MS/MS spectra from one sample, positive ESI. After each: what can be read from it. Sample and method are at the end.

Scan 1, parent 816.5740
184.0730 : 100.00
631.5662 : 32.10 = C41H75O4+
185.0761 : 9.48
297.2758 : 6.76
525.1575 : 4.38
116.0005 : 3.43
378.0752 : 3.36
349.7525 : 3.28
733.8598 : 3.18
307.8643 : 3.00
794.5262 : 2.97
572.3981 : 2.92
331.9772 : 2.87
663.9760 : 2.73
608.5084 : 2.53
213.2461 : 2.49
113.1406 : 2.42
Interpretation: Level 3: PS 38:2 | C44H82NO10P | [M+H]+. Only the total of carbons and double bonds is known. Retention 1548 s.

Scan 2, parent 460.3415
195.1376 : 100.00 = C12H19O2+
387.2515 : 14.89 = C24H35O4+
117.0696 : 13.75 = C9H9+
91.0541 : 9.11 = C7H7+
105.0331 : 7.05 = C7H5O+
107.0491 : 6.45 = C7H7O+
109.1006 : 4.97 = C8H13+
220.1095 : 4.66
331.1898 : 4.60 = C20H27O4+
139.0742 : 4.01
129.0697 : 3.49
442.3358 : 3.34
105.0702 : 3.20
149.1323 : 3.10
149.0598 : 3.02
348.2891 : 2.86
417.2359 : 2.76
193.1002 : 2.75
151.1476 : 2.73
199.0388 : 2.31
288.2535 : 2.22
119.0868 : 2.16
Interpretation: The ion is C28H46NO4+. Retention 1612 s.
Chance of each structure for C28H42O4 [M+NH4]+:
  21% CC(C)(C)c1cc(OOc2cc(C(C)(C)C)c(O)c(C(C)(C)C)c2)cc(C(C)(C)C)c1O
  79% other

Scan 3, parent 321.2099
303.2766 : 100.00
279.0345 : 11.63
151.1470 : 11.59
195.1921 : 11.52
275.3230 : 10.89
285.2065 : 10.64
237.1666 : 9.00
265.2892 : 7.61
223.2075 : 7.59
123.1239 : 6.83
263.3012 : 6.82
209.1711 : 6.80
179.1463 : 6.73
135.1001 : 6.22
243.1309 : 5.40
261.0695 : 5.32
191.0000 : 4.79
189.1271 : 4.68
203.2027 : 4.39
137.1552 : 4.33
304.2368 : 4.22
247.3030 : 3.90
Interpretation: Not annotated. Retention 1683 s.

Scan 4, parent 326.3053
267.2679 : 100.00 = C18H35O+
326.3055 : 35.33 = C20H40NO2+ precursor
298.3102 : 29.57 = C19H40NO+
308.2945 : 6.67 = C20H38NO+
309.2784 : 3.69
95.0855 : 2.41
109.1011 : 1.79
280.2992 : 1.24
123.1169 : 1.22
97.1012 : 1.22
Interpretation: Ion C20H40NO2+, likely [M+H]+ of C20H39NO2; structure open. Retention 1547 s.
Chance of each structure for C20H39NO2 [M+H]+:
  22% N-(2-oxoethyl)octadecanamide, CCCCCCCCCCCCCCCCCC(=O)NCC=O
  78% other

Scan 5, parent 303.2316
149.0594 : 100.00 = C9H9O2+
303.2314 : 76.37 = C20H31O2+ precursor
191.1064 : 35.06 = C12H15O2+
201.1270 : 20.23 = C14H17O+
177.0907 : 19.80 = C11H13O2+
219.1375 : 12.98 = C14H19O2+
135.0801 : 12.61 = C9H11O+
217.1584 : 9.70 = C15H21O+
233.1534 : 8.65 = C15H21O2+
285.2209 : 8.50 = C20H29O+
149.0960 : 6.25 = C10H13O+
175.1113 : 6.22 = C12H15O+
205.1219 : 6.17 = C13H17O2+
173.0958 : 5.94 = C12H13O+
121.0283 : 5.41 = C7H5O2+
215.1425 : 4.19 = C15H19O+
151.0750 : 3.91
187.1115 : 3.67
123.1166 : 3.62
95.0855 : 3.49
189.1272 : 3.25
229.1585 : 2.93
Interpretation: The ion is C20H31O2+. Retention 1572 s.

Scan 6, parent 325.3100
325.3087 : 100.00 = C21H41O2+ precursor
109.1011 : 85.31 = C8H13+
95.0855 : 75.76 = C7H11+
123.1167 : 74.80 = C9H15+
105.0335 : 51.36
97.1012 : 47.09 = C7H13+
121.1012 : 41.72 = C9H13+
111.1169 : 35.06 = C8H15+
135.1167 : 31.13 = C10H15+
137.1324 : 29.27 = C10H17+
105.0698 : 27.22 = C8H9+
129.0908 : 25.90 = C7H13O2+
149.1323 : 24.82 = C11H17+
163.1480 : 24.32 = C12H19+
111.0806 : 24.25 = C7H11O+
107.0857 : 24.18 = C8H11+
91.0542 : 21.41 = C7H7+
205.1013 : 21.33
151.1482 : 17.98 = C11H19+
99.0804 : 16.77 = C6H11O+
139.1115 : 14.17 = C9H15O+
307.2979 : 12.97 = C21H39O+
Interpretation: Ion C21H41O2+, likely [M+H]+ of C21H40O2; structure open. Retention 1708 s.

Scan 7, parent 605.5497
605.5488 : 100.00 = C39H73O4+ precursor
95.0854 : 42.11 = C7H11+
109.1009 : 29.22 = C8H13+
97.1010 : 21.25 = C7H13+
265.2519 : 19.87 = C18H33O+
121.1009 : 17.42 = C9H13+
123.1164 : 16.17 = C9H15+
135.1165 : 14.09 = C10H15+
111.1167 : 13.37 = C8H15+
149.1320 : 8.26 = C11H17+
247.2411 : 7.98 = C18H31+
137.1323 : 7.86 = C10H17+
267.2675 : 7.66 = C18H35O+
165.1634 : 4.30 = C12H21+
107.0852 : 4.12 = C8H11+
93.0697 : 3.62 = C7H9+
151.1479 : 3.45 = C11H19+
163.1474 : 2.66 = C12H19+
153.1274 : 2.49 = C10H17O+
494.2711 : 1.92
111.0800 : 1.85 = C7H11O+
125.1322 : 1.78 = C9H17+
Interpretation: Ion C39H73O4+, likely [M+H-H2O]+ of C39H74O5; structure open. Retention 1561 s.

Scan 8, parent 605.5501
605.5496 : 100.00 = C39H73O4+ precursor
95.0854 : 36.84 = C7H11+
109.1010 : 26.32 = C8H13+
97.1011 : 19.19 = C7H13+
265.2519 : 17.70 = C18H33O+
123.1166 : 14.89 = C9H15+
111.1167 : 14.17 = C8H15+
121.1009 : 13.66 = C9H13+
135.1165 : 13.55 = C10H15+
322.2128 : 11.44
321.2095 : 10.26
267.2677 : 8.44 = C18H35O+
247.2415 : 7.53 = C18H31+
149.1322 : 7.29 = C11H17+
327.2270 : 6.56
137.1320 : 6.18 = C10H17+
323.2162 : 5.68
107.0854 : 4.94 = C8H11+
151.1476 : 4.57 = C11H19+
93.0698 : 4.15 = C7H9+
165.1634 : 4.14 = C12H21+
340.2218 : 3.49
Interpretation: Ion C39H73O4+, likely [M+H-H2O]+ of C39H74O5; structure open. Retention 1686 s.

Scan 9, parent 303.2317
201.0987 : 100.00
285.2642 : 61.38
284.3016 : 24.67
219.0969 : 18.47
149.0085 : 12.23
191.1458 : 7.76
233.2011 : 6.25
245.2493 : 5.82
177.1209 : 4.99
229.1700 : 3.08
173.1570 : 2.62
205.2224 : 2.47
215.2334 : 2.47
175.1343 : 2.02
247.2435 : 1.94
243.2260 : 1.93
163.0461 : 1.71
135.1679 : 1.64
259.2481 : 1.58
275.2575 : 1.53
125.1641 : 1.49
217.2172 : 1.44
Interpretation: No annotation. Retention 1474 s.

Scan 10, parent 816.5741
184.0729 : 100.00
631.5641 : 48.75 = C41H75O4+
185.0765 : 10.52
729.4754 : 9.43
695.4229 : 5.48
341.3082 : 5.02
372.1516 : 3.79
468.4596 : 3.48
767.5814 : 3.44
501.8087 : 3.40
512.4175 : 3.32
580.7266 : 3.32
283.0033 : 3.28
141.0314 : 3.12
126.0418 : 3.08
142.8796 : 3.04
239.2090 : 3.01
751.4528 : 2.98
109.1315 : 2.97
298.8658 : 2.96
177.0131 : 2.90
588.4998 : 2.84
Interpretation: Fragments are those of a phosphatidylserine. Mass fits PS 38:2, C44H82NO10P, as [M+H]+. Retention 1481 s.

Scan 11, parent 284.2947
284.2945 : 100.00 = C18H38NO+ precursor
240.2681 : 18.25 = C16H34N+
266.2838 : 7.04 = C18H36N+
254.2838 : 6.32 = C17H36N+
95.0855 : 4.95 = C7H11+
224.2005 : 3.38
109.1009 : 3.36 = C8H13+
123.1166 : 1.78 = C9H15+
97.1010 : 1.72 = C7H13+
199.9650 : 1.26
267.2673 : 1.17 = C18H35O+
111.1165 : 1.05 = C8H15+
158.1533 : 0.81 = C9H20NO+
266.2473 : 0.80
137.1314 : 0.76 = C10H17+
265.2703 : 0.70
256.2636 : 0.60
125.0969 : 0.50
Interpretation: Ion C18H38NO+, likely [M+H]+ of C18H37NO; structure open. Retention 1430 s.

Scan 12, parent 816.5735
184.0729 : 100.00
631.5637 : 32.30 = C41H75O4+
185.0761 : 9.01
729.4800 : 5.70
207.9978 : 5.65
125.0000 : 2.61
109.1007 : 2.60
297.2760 : 2.58
341.3025 : 2.53
104.1070 : 2.33
253.8503 : 2.27
404.9040 : 2.24
537.8451 : 2.24
95.0852 : 2.17
106.1402 : 2.09
291.1110 : 2.03
765.4058 : 1.97
368.6985 : 1.90
553.4126 : 1.90
797.6258 : 1.89
147.9197 : 1.88
315.3156 : 1.86
Interpretation: Level 3: PS 38:2 | C44H82NO10P | [M+H]+. Retention 1611 s.

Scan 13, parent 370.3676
352.3568 : 100.00 = C23H46NO+
106.0863 : 24.20 = C4H12NO2+
310.3097 : 22.39 = C20H40NO+
324.3256 : 15.48 = C21H42NO+
155.1426 : 15.30 = C10H19O+
183.1739 : 14.92 = C12H23O+
328.0806 : 10.70
99.0806 : 8.13 = C6H11O+
105.0334 : 7.80
309.2785 : 7.41
91.0538 : 4.97 = C7H7+
123.1152 : 4.14
117.0701 : 4.14
106.8881 : 4.07
95.0857 : 3.98
181.0248 : 3.79
111.1167 : 3.39
105.0692 : 3.27
114.0926 : 3.23
270.9416 : 3.16
149.0607 : 3.06
224.0274 : 3.04
Interpretation: The ion is C23H48NO2+. Retention 1533 s.
Chance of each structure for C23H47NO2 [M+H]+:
  5% CCCCCCCCCCCCCCCCCNCCCCCC(=O)O
  5% 2-[2-hydroxyethyl(nonadec-1-enyl)amino]ethanol, CCCCCCCCCCCCCCCCCC=CN(CCO)CCO
  90% other

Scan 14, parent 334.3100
180.1743 : 100.00 = C12H22N+
334.3090 : 94.68 = C22H40NO+ precursor
166.1587 : 45.73 = C11H20N+
226.1797 : 30.57
316.2996 : 26.93 = C22H38N+
236.2003 : 25.15 = C15H26NO+
208.1692 : 24.79 = C13H22NO+
95.0855 : 21.70 = C7H11+
123.1167 : 18.31 = C9H15+
141.1270 : 18.04 = C9H17O+
109.1011 : 17.42 = C8H13+
124.1119 : 14.50 = C8H14N+
212.1641 : 13.13
194.1537 : 12.61 = C12H20NO+
138.1275 : 10.71 = C9H16N+
190.1587 : 10.66 = C13H20N+
218.1898 : 10.38 = C15H24N+
222.1848 : 9.55 = C14H24NO+
137.1321 : 8.73 = C10H17+
163.1477 : 7.85 = C12H19+
169.1582 : 7.23 = C11H21O+
97.1011 : 7.01 = C7H13+
Interpretation: The ion is C22H40NO+. Retention 1669 s.

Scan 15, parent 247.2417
247.2415 : 100.00 = C18H31+ precursor
135.1166 : 14.39 = C10H15+
149.1322 : 13.81 = C11H17+
121.1010 : 11.53 = C9H13+
163.1478 : 10.88 = C12H19+
177.1634 : 8.24 = C13H21+
191.1791 : 6.09 = C14H23+
95.0854 : 4.98 = C7H11+
109.1010 : 4.62 = C8H13+
107.0854 : 4.44 = C8H11+
123.1166 : 3.61 = C9H15+
93.0698 : 2.59 = C7H9+
205.1945 : 2.37 = C15H25+
165.1633 : 2.29 = C12H21+
137.1322 : 2.19 = C10H17+
151.1478 : 2.06 = C11H19+
97.1010 : 1.23 = C7H13+
124.0867 : 1.02
179.1793 : 0.84 = C13H23+
219.2099 : 0.63 = C16H27+
229.1583 : 0.54
111.1165 : 0.52
Interpretation: The ion is C18H31+. Retention 1715 s.

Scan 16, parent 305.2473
305.2472 : 100.00 = C20H33O2+ precursor
175.1115 : 88.72 = C12H15O+
151.0752 : 52.88 = C9H11O2+
135.0803 : 38.11 = C9H11O+
165.0909 : 22.80 = C10H13O2+
149.0960 : 13.40 = C10H13O+
203.1427 : 7.53 = C14H19O+
109.1011 : 7.52 = C8H13+
177.1272 : 7.04 = C12H17O+
147.0803 : 4.61 = C10H11O+
189.1269 : 3.70 = C13H17O+
287.2370 : 3.63 = C20H31O+
221.1526 : 3.23
217.1588 : 3.18
107.0490 : 3.10
161.0959 : 2.97
139.1479 : 2.80
133.0647 : 2.60
163.1118 : 2.60
231.1743 : 2.54
165.1640 : 1.97
97.1011 : 1.95
Interpretation: The ion is C20H33O2+. Retention 1679 s.

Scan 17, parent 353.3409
109.1010 : 100.00 = C8H13+
123.1166 : 71.73 = C9H15+
151.1479 : 53.71 = C11H19+
95.0854 : 50.63 = C7H11+
97.1011 : 47.46 = C7H13+
111.1167 : 41.77 = C8H15+
137.1322 : 36.79 = C10H17+
149.1322 : 27.22 = C11H17+
191.1789 : 21.47 = C14H23+
135.1166 : 14.77 = C10H15+
127.1116 : 14.01 = C8H15O+
121.1010 : 13.98 = C9H13+
165.1636 : 13.33 = C12H21+
125.1325 : 10.71 = C9H17+
107.0854 : 10.33 = C8H11+
177.1631 : 9.34 = C13H21+
193.1942 : 6.73 = C14H25+
163.1478 : 6.05 = C12H19+
253.2519 : 5.75 = C17H33O+
125.0961 : 5.06 = C8H13O+
179.1790 : 4.47 = C13H23+
265.1405 : 3.78
Interpretation: Ion C23H45O2+, likely [M+H]+ of C23H44O2; structure open. Retention 1587 s.

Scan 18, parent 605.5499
605.5494 : 100.00 = C39H73O4+ precursor
95.0854 : 35.30 = C7H11+
109.1010 : 28.69 = C8H13+
97.1011 : 20.50 = C7H13+
265.2522 : 18.76 = C18H33O+
135.1165 : 16.25 = C10H15+
121.1010 : 13.98 = C9H13+
111.1167 : 13.53 = C8H15+
123.1166 : 13.29 = C9H15+
149.1322 : 7.84 = C11H17+
247.2421 : 7.51 = C18H31+
267.2676 : 7.28 = C18H35O+
137.1321 : 6.53 = C10H17+
151.1478 : 4.67 = C11H19+
93.0698 : 3.57 = C7H9+
107.0854 : 3.51 = C8H11+
163.1477 : 3.34 = C12H19+
125.1321 : 3.03 = C9H17+
165.1635 : 2.66 = C12H21+
153.1273 : 2.06 = C10H17O+
249.2580 : 2.01 = C18H33+
177.1636 : 1.38
Interpretation: The ion is C39H73O4+. Class: Glycerolipids. Retention 1623 s.

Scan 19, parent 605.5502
605.5489 : 100.00 = C39H73O4+ precursor
95.0854 : 38.33 = C7H11+
109.1010 : 31.15 = C8H13+
97.1010 : 22.95 = C7H13+
265.2520 : 20.37 = C18H33O+
121.1010 : 17.54 = C9H13+
135.1167 : 14.62 = C10H15+
123.1165 : 14.12 = C9H15+
111.1167 : 13.26 = C8H15+
267.2673 : 8.90 = C18H35O+
149.1322 : 8.44 = C11H17+
137.1321 : 7.15 = C10H17+
247.2412 : 5.72 = C18H31+
93.0699 : 4.76 = C7H9+
165.1632 : 4.28 = C12H21+
151.1477 : 4.25 = C11H19+
107.0854 : 3.77 = C8H11+
153.1273 : 2.86 = C10H17O+
163.1481 : 2.84 = C12H19+
125.1317 : 2.40 = C9H17+
249.2567 : 2.01 = C18H33+
113.0954 : 1.49
Interpretation: The ion is C39H73O4+. Retention 1426 s.

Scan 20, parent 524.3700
184.0730 : 100.00 = C5H15NO4P+
104.1069 : 54.30 = C5H14NO+
524.3700 : 42.90 = C26H55NO7P+ precursor
506.3594 : 11.98 = C26H53NO6P+
341.3039 : 2.34
258.1092 : 2.27
Interpretation: LPC 18:0, C26H54NO7P, [M+H]+; lysophosphatidylcholine by its class-specific fragments. Branching and the place of the chain on the backbone are not determined. Retention 1540 s.

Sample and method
Sample origin: Homo sapiens
Acquired on: LTQ Orbitrap Velos
Method: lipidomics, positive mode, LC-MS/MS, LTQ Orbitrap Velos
Extract: MPLEx chloroform/methanol, lipid phase
Treatment: mock infection
Time: 48 h
Material: primary human airway epithelial cells
Study: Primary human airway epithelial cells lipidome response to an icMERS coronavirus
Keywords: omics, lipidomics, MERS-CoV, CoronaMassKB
